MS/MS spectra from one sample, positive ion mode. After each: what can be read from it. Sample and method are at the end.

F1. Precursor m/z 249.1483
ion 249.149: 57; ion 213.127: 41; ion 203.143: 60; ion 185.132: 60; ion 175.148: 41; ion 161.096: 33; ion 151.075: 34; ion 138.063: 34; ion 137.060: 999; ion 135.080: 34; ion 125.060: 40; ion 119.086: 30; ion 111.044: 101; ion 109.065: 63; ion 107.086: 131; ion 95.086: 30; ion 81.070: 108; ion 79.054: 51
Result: Peaks explained: 185.132 C14H17+, 137.060 C8H9O2+, 111.044 C6H7O2+, 109.065 C7H9O+, 107.086 C8H11+, 81.070 C6H9+. The ion is C15H21O3+. (p = 1.00). Elutes at 182 s.

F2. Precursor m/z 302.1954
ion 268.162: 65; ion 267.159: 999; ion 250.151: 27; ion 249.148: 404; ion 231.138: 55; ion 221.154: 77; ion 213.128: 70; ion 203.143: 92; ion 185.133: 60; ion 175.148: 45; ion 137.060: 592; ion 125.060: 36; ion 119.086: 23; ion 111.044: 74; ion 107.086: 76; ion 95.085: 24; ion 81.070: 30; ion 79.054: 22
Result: Assigned ions: 267.159 C15H23O4+, 249.148 C15H21O3+, 221.154 C14H21O2+, 203.143 C14H19O+, 137.060 C8H9O2+, 107.086 C8H11+. Likely formula C15H24O5 ([M+NH4]+, ion C15H28NO5+). (p = 0.99). Elutes at 181 s.
Structure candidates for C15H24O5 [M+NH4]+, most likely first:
Dayaolingzhilactone A, CC1=C(C)C(O)(CCCCCCCCC(=O)O)OC1=O: 44%
11-(2-hydroxy-5-oxo-2H-furan-3-yl)undecanoic acid, O=C(O)CCCCCCCCCCC1=CC(=O)OC1O: 5%
none of these: 51%

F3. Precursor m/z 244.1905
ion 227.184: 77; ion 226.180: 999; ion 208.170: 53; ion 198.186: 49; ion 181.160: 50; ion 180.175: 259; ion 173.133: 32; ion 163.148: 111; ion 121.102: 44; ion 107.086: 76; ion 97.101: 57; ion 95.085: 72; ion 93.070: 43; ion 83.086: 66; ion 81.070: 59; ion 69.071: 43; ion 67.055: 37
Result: Fragment formulas: 226.180 C13H24NO2+, 180.175 C12H22N+, 163.148 C12H19+, 107.086 C8H11+, 95.085 C7H11+, 83.086 C6H11+. Likely formula C13H25NO3 ([M+H]+, ion C13H26NO3+). (p = 0.99). Elutes at 182 s.
Structure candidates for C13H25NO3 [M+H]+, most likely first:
13-amino-13-oxotridecanoic acid, NC(=O)CCCCCCCCCCCC(=O)O (in silico): 21%
none of these: 79%

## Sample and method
Source given for the study: environmental samples
Instrument: Q Exactive
Preparation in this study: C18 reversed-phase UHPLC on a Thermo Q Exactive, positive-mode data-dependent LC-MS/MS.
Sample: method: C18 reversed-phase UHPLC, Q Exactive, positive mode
Title: EMP 500 Metabolomics
